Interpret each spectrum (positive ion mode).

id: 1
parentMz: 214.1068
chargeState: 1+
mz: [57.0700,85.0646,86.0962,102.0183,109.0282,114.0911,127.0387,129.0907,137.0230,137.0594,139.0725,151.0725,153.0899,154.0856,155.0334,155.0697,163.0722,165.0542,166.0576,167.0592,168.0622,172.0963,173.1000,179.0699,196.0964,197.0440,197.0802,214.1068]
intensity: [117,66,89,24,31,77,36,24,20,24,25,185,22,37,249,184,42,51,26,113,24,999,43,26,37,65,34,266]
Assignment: The ion is C10H16NO4+. (p = 0.99). RT = 0.9 min.
Assigned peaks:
57.0700 C4H9+ (loss of C6H7NO4)
85.0646 C5H9O+ (loss of C5H7NO3)
86.0962 C5H12N+ (loss of C5H4O4)
114.0911 C6H12NO+ (loss of C4H4O3)
155.0334 C7H7O4+ (loss of C3H9N)
155.0697 C8H11O3+ (loss of C2H5NO)
165.0542 C9H9O3+ (loss of CH7NO)
172.0963 C8H14NO3+ (loss of C2H2O)
214.1068 C10H16NO4+ precursor

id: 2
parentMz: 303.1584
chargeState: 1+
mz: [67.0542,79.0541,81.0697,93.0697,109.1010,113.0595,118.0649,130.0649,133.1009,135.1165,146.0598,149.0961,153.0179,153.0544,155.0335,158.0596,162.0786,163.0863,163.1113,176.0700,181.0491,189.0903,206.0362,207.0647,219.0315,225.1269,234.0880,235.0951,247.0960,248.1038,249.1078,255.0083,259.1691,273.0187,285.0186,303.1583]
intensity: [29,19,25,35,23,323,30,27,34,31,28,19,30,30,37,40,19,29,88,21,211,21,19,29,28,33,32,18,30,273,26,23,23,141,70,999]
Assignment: Tentative composition C18H23O4+. (p = 0.62). RT = 0.9 min.
Assigned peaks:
67.0542 C5H7+
79.0541 C6H7+
81.0697 C6H9+
93.0697 C7H9+
109.1010 C8H13+ (loss of C10H10O4)
113.0595 C6H9O2+ (loss of C12H14O2)
133.1009 C10H13+ (loss of C8H10O4)
135.1165 C10H15+ (loss of C8H8O4)
149.0961 C10H13O+ (loss of C8H10O3)
153.0179 C7H5O4+ (loss of C11H18)
153.0544 C8H9O3+ (loss of C10H14O)
155.0335 C7H7O4+ (loss of C11H16)
163.1113 C11H15O+ (loss of C7H8O3)
181.0491 C9H9O4+ (loss of C9H14)
189.0903 C12H13O2+ (loss of C6H10O2)
207.0647 C11H11O4+ (loss of C7H12)
225.1269 C16H17O+ (loss of C2H6O3)
234.0880 C13H14O4+•
235.0951 C13H15O4+ (loss of C5H8)
247.0960 C14H15O4+ (loss of C4H8)
248.1038 C14H16O4+•
259.1691 C17H23O2+ (loss of CO2)
303.1583 C18H23O4+ precursor

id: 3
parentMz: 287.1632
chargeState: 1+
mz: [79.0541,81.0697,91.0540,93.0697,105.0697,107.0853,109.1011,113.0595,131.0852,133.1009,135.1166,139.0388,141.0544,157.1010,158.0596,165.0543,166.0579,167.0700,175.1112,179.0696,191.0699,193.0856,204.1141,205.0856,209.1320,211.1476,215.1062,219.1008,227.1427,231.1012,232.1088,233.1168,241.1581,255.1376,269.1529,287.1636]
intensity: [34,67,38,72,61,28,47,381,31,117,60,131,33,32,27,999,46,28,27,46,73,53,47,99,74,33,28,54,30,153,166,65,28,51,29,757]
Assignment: The ion is C18H23O3+. (p = 0.99). RT = 0.9 min.
Assigned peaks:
81.0697 C6H9+
93.0697 C7H9+ (loss of C11H14O3)
105.0697 C8H9+ (loss of C10H14O3)
109.1011 C8H13+ (loss of C10H10O3)
113.0595 C6H9O2+ (loss of C12H14O)
133.1009 C10H13+ (loss of C8H10O3)
135.1166 C10H15+ (loss of C8H8O3)
139.0388 C7H7O3+ (loss of C11H16)
165.0543 C9H9O3+ (loss of C9H14)
179.0696 C10H11O3+ (loss of C8H12)
191.0699 C11H11O3+ (loss of C7H12)
193.0856 C11H13O3+ (loss of C7H10)
205.0856 C12H13O3+ (loss of C6H10)
209.1320 C16H17+ (loss of C2H6O3)
219.1008 C13H15O3+ (loss of C5H8)
231.1012 C14H15O3+ (loss of C4H8)
232.1088 C14H16O3+•
233.1168 C14H17O3+ (loss of C4H6)
255.1376 C17H19O2+ (loss of CH4O)
287.1636 C18H23O3+ precursor

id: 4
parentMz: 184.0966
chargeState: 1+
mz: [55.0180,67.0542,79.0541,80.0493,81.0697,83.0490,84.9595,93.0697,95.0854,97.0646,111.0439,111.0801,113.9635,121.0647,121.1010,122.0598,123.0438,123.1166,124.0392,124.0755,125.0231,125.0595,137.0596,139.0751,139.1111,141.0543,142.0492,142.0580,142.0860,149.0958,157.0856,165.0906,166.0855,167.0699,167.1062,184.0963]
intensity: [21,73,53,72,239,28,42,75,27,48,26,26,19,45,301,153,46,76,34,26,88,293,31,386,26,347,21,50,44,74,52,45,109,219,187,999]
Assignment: The ion is C9H14NO3+. (p = 1.00). RT = 1.0 min.
Assigned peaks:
55.0180 C3H3O+ (loss of C6H11NO2)
67.0542 C5H7+ (loss of C4H7NO3)
79.0541 C6H7+ (loss of C3H7NO3)
80.0493 C5H6N+ (loss of C4H8O3)
81.0697 C6H9+ (loss of C3H5NO3)
83.0490 C5H7O+ (loss of C4H7NO2)
93.0697 C7H9+ (loss of C2H5NO3)
95.0854 C7H11+ (loss of C2H3NO3)
97.0646 C6H9O+ (loss of C3H5NO2)
111.0439 C6H7O2+ (loss of C3H7NO)
111.0801 C7H11O+ (loss of C2H3NO2)
121.0647 C8H9O+ (loss of CH5NO2)
122.0598 C7H8NO+ (loss of C2H6O2)
123.0438 C7H7O2+ (loss of C2H7NO)
124.0392 C6H6NO2+ (loss of C3H8O)
124.0755 C7H10NO+ (loss of C2H4O2)
125.0231 C6H5O3+ (loss of C3H9N)
125.0595 C7H9O2+ (loss of C2H5NO)
137.0596 C8H9O2+ (loss of CH5NO)
139.0751 C8H11O2+ (loss of CH3NO)
141.0543 C7H9O3+ (loss of C2H5N)
142.0492 C6H8NO3+ (loss of C3H6)
142.0860 C7H12NO2+ (loss of C2H2O)
157.0856 C8H13O3+ (loss of HCN)
166.0855 C9H12NO2+ (loss of H2O)
167.0699 C9H11O3+ (loss of NH3)
184.0963 C9H14NO3+ precursor

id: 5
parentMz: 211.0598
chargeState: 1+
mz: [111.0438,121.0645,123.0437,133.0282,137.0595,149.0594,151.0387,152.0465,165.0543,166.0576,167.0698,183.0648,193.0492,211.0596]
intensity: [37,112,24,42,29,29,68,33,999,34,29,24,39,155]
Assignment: The ion is C10H11O5+. (p = 1.00). RT = 1.0 min.
Assigned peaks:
121.0645 C8H9O+ (loss of C2H2O4)
133.0282 C8H5O2+ (loss of C2H6O3)
151.0387 C8H7O3+ (loss of C2H4O2)
165.0543 C9H9O3+ (loss of CH2O2)
211.0596 C10H11O5+ precursor

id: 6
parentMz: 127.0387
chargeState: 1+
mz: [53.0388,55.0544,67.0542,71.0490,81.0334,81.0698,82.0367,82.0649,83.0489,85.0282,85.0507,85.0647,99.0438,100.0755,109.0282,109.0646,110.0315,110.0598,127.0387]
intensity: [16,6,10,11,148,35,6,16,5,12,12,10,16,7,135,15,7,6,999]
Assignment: The ion is C6H7O3+. (p = 1.00). RT = 1.0 min.
Assigned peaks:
53.0388 C4H5+ (loss of C2H2O3)
71.0490 C4H7O+ (loss of C2O2)
81.0334 C5H5O+ (loss of CH2O2)
85.0282 C4H5O2+ (loss of C2H2O)
99.0438 C5H7O2+ (loss of CO)
109.0282 C6H5O2+ (loss of H2O)
127.0387 C6H7O3+ precursor

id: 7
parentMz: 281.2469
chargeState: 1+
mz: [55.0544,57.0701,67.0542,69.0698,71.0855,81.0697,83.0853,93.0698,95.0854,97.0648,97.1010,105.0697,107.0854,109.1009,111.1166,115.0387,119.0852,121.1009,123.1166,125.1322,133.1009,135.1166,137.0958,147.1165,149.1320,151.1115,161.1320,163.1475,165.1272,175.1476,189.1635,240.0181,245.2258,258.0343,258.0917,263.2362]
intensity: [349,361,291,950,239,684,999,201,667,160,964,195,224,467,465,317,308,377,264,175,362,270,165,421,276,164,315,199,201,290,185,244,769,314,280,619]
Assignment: The ion is C18H33O2+. Class: Fatty Acyls. (p = 1.00). RT = 1.1 min.
Assigned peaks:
55.0544 C4H7+
57.0701 C4H9+
67.0542 C5H7+
69.0698 C5H9+
71.0855 C5H11+
81.0697 C6H9+
83.0853 C6H11+ (loss of C12H22O2)
93.0698 C7H9+ (loss of C11H24O2)
95.0854 C7H11+ (loss of C11H22O2)
97.0648 C6H9O+ (loss of C12H24O)
97.1010 C7H13+ (loss of C11H20O2)
105.0697 C8H9+ (loss of C10H24O2)
107.0854 C8H11+ (loss of C10H22O2)
109.1009 C8H13+ (loss of C10H20O2)
111.1166 C8H15+ (loss of C10H18O2)
119.0852 C9H11+ (loss of C9H22O2)
121.1009 C9H13+ (loss of C9H20O2)
123.1166 C9H15+ (loss of C9H18O2)
125.1322 C9H17+ (loss of C9H16O2)
133.1009 C10H13+ (loss of C8H20O2)
135.1166 C10H15+ (loss of C8H18O2)
137.0958 C9H13O+ (loss of C9H20O)
147.1165 C11H15+ (loss of C7H18O2)
149.1320 C11H17+ (loss of C7H16O2)
151.1115 C10H15O+ (loss of C8H18O)
163.1475 C12H19+ (loss of C6H14O2)
165.1272 C11H17O+ (loss of C7H16O)
245.2258 C18H29+ (loss of 2 H2O)
263.2362 C18H31O+ (loss of H2O)

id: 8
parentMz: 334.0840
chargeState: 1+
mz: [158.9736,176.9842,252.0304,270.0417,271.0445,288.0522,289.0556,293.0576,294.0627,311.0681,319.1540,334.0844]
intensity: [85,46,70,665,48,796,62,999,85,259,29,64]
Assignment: No confident match or formula. RT = 1.1 min

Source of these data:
Organism: Alternaria
Instrument: Q Exactive
Study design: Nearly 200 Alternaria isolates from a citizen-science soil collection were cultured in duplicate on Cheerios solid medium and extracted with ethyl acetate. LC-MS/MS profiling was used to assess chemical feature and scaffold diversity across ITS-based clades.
Extract: ethyl acetate
Material: fungal culture extract
Method: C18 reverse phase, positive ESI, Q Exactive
Time: 3 weeks
Project: Chemical and Genetic Fungal Diversity
Repository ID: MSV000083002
